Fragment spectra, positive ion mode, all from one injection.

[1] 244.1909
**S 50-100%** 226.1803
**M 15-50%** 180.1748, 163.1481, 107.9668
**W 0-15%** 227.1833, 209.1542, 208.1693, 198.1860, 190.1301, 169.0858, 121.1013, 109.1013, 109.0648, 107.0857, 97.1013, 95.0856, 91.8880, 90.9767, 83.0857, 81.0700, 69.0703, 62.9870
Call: Ion C13H26NO3+, likely [M+H]+ of C13H25NO3; structure open. Class: Fatty Acyls. Elutes at 4.6 min.
Chance of each structure for C13H25NO3 [M+H]+: 13-amino-13-oxotridecanoic acid, NC(=O)CCCCCCCCCCCC(=O)O (in silico): 0.13; N-Undecanoylglycine, CCCCCCCCCCC(=O)NCC(=O)O: 0.05; none of these: 0.82
Assigned peaks: 69.0703 C5H9+ (loss of C8H17NO3); 81.0700 C6H9+ (loss of C7H17NO3); 83.0857 C6H11+ (loss of C7H15NO3); 95.0856 C7H11+ (loss of C6H15NO3); 97.1013 C7H13+ (loss of C6H13NO3); 107.0857 C8H11+ (loss of C5H15NO3); 109.0648 C7H9O+ (loss of C6H17NO2); 109.1013 C8H13+ (loss of C5H13NO3); 121.1013 C9H13+ (loss of C4H13NO3); 163.1481 C12H19+ (loss of CH7NO3); 180.1748 C12H22N+ (loss of CH2O2 + H2O); 198.1860 C12H24NO+ (loss of CH2O2); 208.1693 C13H22NO+ (loss of 2 H2O); 209.1542 C13H21O2+ (loss of H2O + NH3); 226.1803 C13H24NO2+ (loss of H2O)

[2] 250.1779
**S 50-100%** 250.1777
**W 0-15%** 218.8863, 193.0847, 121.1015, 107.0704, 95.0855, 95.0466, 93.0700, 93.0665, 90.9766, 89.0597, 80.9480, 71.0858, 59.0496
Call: Composition C13H25NNaO2+; not identified further. This ion alone may not settle the call. Elutes at 5.0 min.
Assigned peaks: 59.0496 C3H7O+ (loss of C10H18NNaO); 71.0858 C5H11+ (loss of C8H14NNaO2); 93.0700 C7H9+ (loss of C6H16NNaO2); 95.0466 C4H8NaO+ (loss of C9H17NO); 95.0855 C7H11+ (loss of C6H14NNaO2); 121.1015 C9H13+ (loss of C4H12NNaO2); 250.1777 C13H25NNaO2+ precursor

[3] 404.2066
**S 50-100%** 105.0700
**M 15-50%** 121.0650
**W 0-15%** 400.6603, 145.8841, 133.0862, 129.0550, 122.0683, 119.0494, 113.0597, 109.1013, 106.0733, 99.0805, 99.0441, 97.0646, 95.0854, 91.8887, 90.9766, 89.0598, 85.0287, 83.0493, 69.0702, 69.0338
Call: Ion C22H30NO6+, likely [M+NH4]+ of C22H26O6; structure open. Elutes at 4.6 min.
Chance of each structure for C22H26O6 [M+NH4]+: Cc1ccc(C2OC3COC(c4ccc(C)cc4)OC3C(C(O)CO)O2)cc1: 0.47; Cc1ccc(C2OCC(C(O)C(O)C3COC(c4ccc(C)cc4)O3)O2)cc1: 0.09; Cc1ccccc1C1OC2COC(c3ccccc3C)OC2C(C(O)CO)O1: 0.04; Cc1ccc(C2OCC(C3OC(c4ccc(C)cc4)OC3C(O)CO)O2)cc1: 0.03; none of these: 0.37
Assigned peaks: 69.0338 C4H5O+; 69.0702 C5H9+; 85.0287 C4H5O2+; 105.0700 C8H9+; 109.1013 C8H13+; 119.0494 C8H7O+; 121.0650 C8H9O+; 129.0550 C6H9O3+

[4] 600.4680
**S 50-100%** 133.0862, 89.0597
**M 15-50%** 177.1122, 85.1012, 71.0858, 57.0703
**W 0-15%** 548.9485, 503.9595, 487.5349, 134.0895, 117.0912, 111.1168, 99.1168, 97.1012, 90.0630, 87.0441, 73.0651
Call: Level 2: Polidocanol | C30H62O10 | [M+NH4]+ | CCCCCCCCCCCCOCCOCCOCCOCCOCCOCCOCCOCCOCCO Branching and double-bond position are not determined by this spectrum. Compound class: Organooxygen compounds. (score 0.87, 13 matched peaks). Elutes at 5.6 min.
Assigned peaks: 57.0703 C4H9+; 71.0858 C5H11+; 73.0651 C4H9O+; 85.1012 C6H13+; 87.0441 C4H7O2+; 89.0597 C4H9O2+; 97.1012 C7H13+; 99.1168 C7H15+; 111.1168 C8H15+; 117.0912 C6H13O2+; 133.0862 C6H13O3+; 177.1122 C8H17O4+

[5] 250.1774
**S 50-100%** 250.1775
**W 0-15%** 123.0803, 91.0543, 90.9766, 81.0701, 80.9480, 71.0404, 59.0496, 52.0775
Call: Composition C13H25NNaO2+; not identified further. This ion alone may not settle the call. Elutes at 4.8 min.
Assigned peaks: 59.0496 C3H7O+ (loss of C10H18NNaO); 81.0701 C6H9+ (loss of C7H16NNaO2); 91.0543 C7H7+ (loss of C6H18NNaO2); 123.0803 C8H11O+ (loss of C5H14NNaO); 250.1775 C13H25NNaO2+ precursor

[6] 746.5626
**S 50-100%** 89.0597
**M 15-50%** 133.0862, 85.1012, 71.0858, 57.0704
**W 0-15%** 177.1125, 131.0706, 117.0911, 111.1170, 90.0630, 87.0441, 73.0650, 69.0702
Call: Ion C37H80NO13+, likely [M+NH4]+ of C37H76O13; structure open. Class: Organooxygen compounds. Elutes at 5.8 min.
Chance of each structure for C37H76O13 [M+NH4]+: CCCCCCCCCCCCCOCCOCCOCCOCCOCCOCCOCCOCCOCCOCCOCCOCCO: 0.30; CC(C)CCCCCCCCCCOCCOCCOCCOCCOCCOCCOCCOCCOCCOCCOCCOCCO: 0.06; none of these: 0.64
Assigned peaks: 57.0704 C4H9+; 69.0702 C5H9+; 71.0858 C5H11+; 73.0650 C4H9O+; 85.1012 C6H13+; 87.0441 C4H7O2+; 89.0597 C4H9O2+; 117.0911 C6H13O2+; 133.0862 C6H13O3+; 177.1125 C8H17O4+

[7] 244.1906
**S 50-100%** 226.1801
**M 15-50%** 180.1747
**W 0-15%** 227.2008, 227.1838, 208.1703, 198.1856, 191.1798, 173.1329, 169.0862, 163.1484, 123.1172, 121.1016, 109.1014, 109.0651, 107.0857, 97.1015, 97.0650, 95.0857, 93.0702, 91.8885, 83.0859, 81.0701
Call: Ion C13H26NO3+, likely [M+H]+ of C13H25NO3; structure open. Class: Fatty Acyls. Elutes at 5.0 min.
Chance of each structure for C13H25NO3 [M+H]+: 13-amino-13-oxotridecanoic acid, NC(=O)CCCCCCCCCCCC(=O)O (in silico): 0.21; none of these: 0.79
Assigned peaks: 81.0701 C6H9+ (loss of C7H17NO3); 83.0859 C6H11+ (loss of C7H15NO3); 93.0702 C7H9+ (loss of C6H17NO3); 95.0857 C7H11+ (loss of C6H15NO3); 97.0650 C6H9O+ (loss of C7H17NO2); 97.1015 C7H13+ (loss of C6H13NO3); 107.0857 C8H11+ (loss of C5H15NO3); 109.0651 C7H9O+ (loss of C6H17NO2); 109.1014 C8H13+ (loss of C5H13NO3); 121.1016 C9H13+ (loss of C4H13NO3); 123.1172 C9H15+ (loss of C4H11NO3); 163.1484 C12H19+ (loss of CH7NO3); 173.1329 C13H17+ (loss of H9NO3); 180.1747 C12H22N+ (loss of CH2O2 + H2O); 198.1856 C12H24NO+ (loss of CH2O2); 208.1703 C13H22NO+ (loss of 2 H2O); 226.1801 C13H24NO2+ (loss of H2O)

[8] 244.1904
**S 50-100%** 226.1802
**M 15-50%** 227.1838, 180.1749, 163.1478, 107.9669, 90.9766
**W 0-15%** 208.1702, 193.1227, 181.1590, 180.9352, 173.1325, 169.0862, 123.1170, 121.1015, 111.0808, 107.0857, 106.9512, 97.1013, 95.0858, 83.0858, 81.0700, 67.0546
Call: Ion C13H26NO3+, likely [M+H]+ of C13H25NO3; structure open. Class: Fatty Acyls. Elutes at 5.4 min.
Chance of each structure for C13H25NO3 [M+H]+: 13-amino-13-oxotridecanoic acid, NC(=O)CCCCCCCCCCCC(=O)O (in silico): 0.13; N-Undecanoylglycine, CCCCCCCCCCC(=O)NCC(=O)O: 0.05; none of these: 0.82
Assigned peaks: 67.0546 C5H7+ (loss of C8H19NO3); 81.0700 C6H9+ (loss of C7H17NO3); 83.0858 C6H11+ (loss of C7H15NO3); 95.0858 C7H11+ (loss of C6H15NO3); 97.1013 C7H13+ (loss of C6H13NO3); 107.0857 C8H11+ (loss of C5H15NO3); 111.0808 C7H11O+ (loss of C6H15NO2); 121.1015 C9H13+ (loss of C4H13NO3); 123.1170 C9H15+ (loss of C4H11NO3); 163.1478 C12H19+ (loss of CH7NO3); 173.1325 C13H17+ (loss of H9NO3); 180.1749 C12H22N+ (loss of CH2O2 + H2O); 181.1590 C12H21O+ (loss of CH5NO2); 208.1702 C13H22NO+ (loss of 2 H2O); 226.1802 C13H24NO2+ (loss of H2O)

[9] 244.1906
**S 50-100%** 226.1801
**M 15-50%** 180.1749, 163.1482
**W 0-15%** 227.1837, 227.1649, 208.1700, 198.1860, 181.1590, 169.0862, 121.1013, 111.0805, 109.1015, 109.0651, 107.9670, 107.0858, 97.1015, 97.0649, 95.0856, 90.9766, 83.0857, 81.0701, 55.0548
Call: Ion C13H26NO3+, likely [M+H]+ of C13H25NO3; structure open. Class: Fatty Acyls. Elutes at 5.8 min.
Chance of each structure for C13H25NO3 [M+H]+: 13-amino-13-oxotridecanoic acid, NC(=O)CCCCCCCCCCCC(=O)O (in silico): 0.21; none of these: 0.79
Assigned peaks: 55.0548 C4H7+ (loss of C9H19NO3); 81.0701 C6H9+ (loss of C7H17NO3); 83.0857 C6H11+ (loss of C7H15NO3); 95.0856 C7H11+ (loss of C6H15NO3); 97.0649 C6H9O+ (loss of C7H17NO2); 97.1015 C7H13+ (loss of C6H13NO3); 107.0858 C8H11+ (loss of C5H15NO3); 109.0651 C7H9O+ (loss of C6H17NO2); 109.1015 C8H13+ (loss of C5H13NO3); 111.0805 C7H11O+ (loss of C6H15NO2); 121.1013 C9H13+ (loss of C4H13NO3); 163.1482 C12H19+ (loss of CH7NO3); 180.1749 C12H22N+ (loss of CH2O2 + H2O); 181.1590 C12H21O+ (loss of CH5NO2); 198.1860 C12H24NO+ (loss of CH2O2); 208.1700 C13H22NO+ (loss of 2 H2O); 226.1801 C13H24NO2+ (loss of H2O); 227.1649 C13H23O3+ (loss of NH3)

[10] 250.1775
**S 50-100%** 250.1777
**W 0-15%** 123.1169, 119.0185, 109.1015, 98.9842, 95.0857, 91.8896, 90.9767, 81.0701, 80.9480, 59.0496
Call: Composition C13H25NNaO2+; not identified further. This ion alone may not settle the call. Elutes at 4.7 min.
Assigned peaks: 59.0496 C3H7O+ (loss of C10H18NNaO); 81.0701 C6H9+ (loss of C7H16NNaO2); 95.0857 C7H11+ (loss of C6H14NNaO2); 109.1015 C8H13+ (loss of C5H12NNaO2); 123.1169 C9H15+ (loss of C4H10NNaO2); 250.1777 C13H25NNaO2+ precursor

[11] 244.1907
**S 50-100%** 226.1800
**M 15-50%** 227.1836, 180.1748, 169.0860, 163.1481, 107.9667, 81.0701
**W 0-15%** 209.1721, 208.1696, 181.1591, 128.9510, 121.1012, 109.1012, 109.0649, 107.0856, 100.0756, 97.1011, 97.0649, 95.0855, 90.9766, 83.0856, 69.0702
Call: Ion C13H26NO3+, likely [M+H]+ of C13H25NO3; structure open. Class: Fatty Acyls. Elutes at 5.2 min.
Chance of each structure for C13H25NO3 [M+H]+: 13-amino-13-oxotridecanoic acid, NC(=O)CCCCCCCCCCCC(=O)O (in silico): 0.13; N-Undecanoylglycine, CCCCCCCCCCC(=O)NCC(=O)O: 0.05; none of these: 0.82
Assigned peaks: 69.0702 C5H9+ (loss of C8H17NO3); 81.0701 C6H9+ (loss of C7H17NO3); 83.0856 C6H11+ (loss of C7H15NO3); 95.0855 C7H11+ (loss of C6H15NO3); 97.0649 C6H9O+ (loss of C7H17NO2); 97.1011 C7H13+ (loss of C6H13NO3); 100.0756 C5H10NO+ (loss of C8H16O2); 107.0856 C8H11+ (loss of C5H15NO3); 109.0649 C7H9O+ (loss of C6H17NO2); 109.1012 C8H13+ (loss of C5H13NO3); 121.1012 C9H13+ (loss of C4H13NO3); 163.1481 C12H19+ (loss of CH7NO3); 180.1748 C12H22N+ (loss of CH2O2 + H2O); 181.1591 C12H21O+ (loss of CH5NO2); 208.1696 C13H22NO+ (loss of 2 H2O); 226.1800 C13H24NO2+ (loss of H2O)

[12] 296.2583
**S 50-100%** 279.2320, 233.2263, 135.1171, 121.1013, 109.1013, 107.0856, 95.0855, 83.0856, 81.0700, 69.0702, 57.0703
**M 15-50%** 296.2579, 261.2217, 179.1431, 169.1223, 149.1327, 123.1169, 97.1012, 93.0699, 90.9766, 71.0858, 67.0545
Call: Composition C18H34NO2+; not identified further. Elutes at 5.5 min.
Assigned peaks: 57.0703 C4H9+; 67.0545 C5H7+; 69.0702 C5H9+; 71.0858 C5H11+; 81.0700 C6H9+; 83.0856 C6H11+; 93.0699 C7H9+; 95.0855 C7H11+; 97.1012 C7H13+ (loss of C11H21NO2); 107.0856 C8H11+ (loss of C10H23NO2); 109.1013 C8H13+ (loss of C10H21NO2); 121.1013 C9H13+ (loss of C9H21NO2); 123.1169 C9H15+ (loss of C9H19NO2); 135.1171 C10H15+ (loss of C8H19NO2); 149.1327 C11H17+ (loss of C7H17NO2); 169.1223 C10H17O2+ (loss of C8H17N); 179.1431 C12H19O+ (loss of C6H15NO); 233.2263 C17H29+ (loss of CH5NO2); 261.2217 C18H29O+ (loss of H2O + NH3); 279.2320 C18H31O2+ (loss of NH3); 296.2579 C18H34NO2+ precursor

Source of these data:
Organism or sample type: Homo sapiens
Instrument: Q Exactive
Study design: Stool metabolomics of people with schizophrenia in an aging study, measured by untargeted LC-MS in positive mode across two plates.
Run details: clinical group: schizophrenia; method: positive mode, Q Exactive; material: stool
Study: Schizophrenia and aging study
MassIVE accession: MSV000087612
